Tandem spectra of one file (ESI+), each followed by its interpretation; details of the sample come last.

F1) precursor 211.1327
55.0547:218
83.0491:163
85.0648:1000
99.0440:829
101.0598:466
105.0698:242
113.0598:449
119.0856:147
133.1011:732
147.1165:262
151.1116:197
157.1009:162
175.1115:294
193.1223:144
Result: The ion is C12H19O3+. Confidence 1.00. RT = 568 s

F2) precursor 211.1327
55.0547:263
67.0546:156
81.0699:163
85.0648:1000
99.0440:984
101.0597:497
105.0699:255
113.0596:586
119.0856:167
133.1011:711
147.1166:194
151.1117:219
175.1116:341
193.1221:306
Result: The ion is C12H19O3+. Confidence 1.00. RT = 544 s

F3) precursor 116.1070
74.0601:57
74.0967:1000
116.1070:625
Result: The ion is C6H14NO+. Class: Carboxylic acids and derivatives. Confidence 1.00. RT = 679 s

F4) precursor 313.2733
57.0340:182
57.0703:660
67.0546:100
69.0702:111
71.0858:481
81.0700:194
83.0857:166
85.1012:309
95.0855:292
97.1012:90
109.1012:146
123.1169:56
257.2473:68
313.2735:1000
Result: The ion is C19H37O3+. Class: Glycerolipids. Confidence 1.00. RT = 508 s

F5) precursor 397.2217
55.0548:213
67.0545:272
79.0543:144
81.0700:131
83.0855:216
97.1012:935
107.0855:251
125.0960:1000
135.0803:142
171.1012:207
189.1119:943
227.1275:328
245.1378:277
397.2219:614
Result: The ion is C21H33O7+. Another ion of the same compound would help confirm this. Confidence 0.91. RT = 534 s

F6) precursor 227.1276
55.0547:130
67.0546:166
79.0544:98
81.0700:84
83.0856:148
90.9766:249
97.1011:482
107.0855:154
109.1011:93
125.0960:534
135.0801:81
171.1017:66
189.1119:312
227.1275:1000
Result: The ion is C12H19O4+. Confidence 0.99. RT = 505 s

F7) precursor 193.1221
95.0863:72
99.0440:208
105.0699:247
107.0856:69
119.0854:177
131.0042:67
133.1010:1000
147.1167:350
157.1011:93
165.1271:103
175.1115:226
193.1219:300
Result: The ion is C12H17O2+. Confidence 1.00. RT = 570 s

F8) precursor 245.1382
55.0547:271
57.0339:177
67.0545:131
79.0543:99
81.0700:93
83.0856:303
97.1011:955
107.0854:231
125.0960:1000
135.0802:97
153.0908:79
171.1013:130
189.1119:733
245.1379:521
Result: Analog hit: Diethyl 2-methyl-3-oxosuccinate | CCOC(=O)C(=O)C(C)C(=O)OCC | [M+H]+ | delta +42.0470 | +C3H6. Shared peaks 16, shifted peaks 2. Ion C12H21O5+, neutral C12H20O5. Treat the relationship as a lead only. RT = 505 s

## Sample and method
Source given for the study: environmental samples
Acquired on: Q Exactive
Study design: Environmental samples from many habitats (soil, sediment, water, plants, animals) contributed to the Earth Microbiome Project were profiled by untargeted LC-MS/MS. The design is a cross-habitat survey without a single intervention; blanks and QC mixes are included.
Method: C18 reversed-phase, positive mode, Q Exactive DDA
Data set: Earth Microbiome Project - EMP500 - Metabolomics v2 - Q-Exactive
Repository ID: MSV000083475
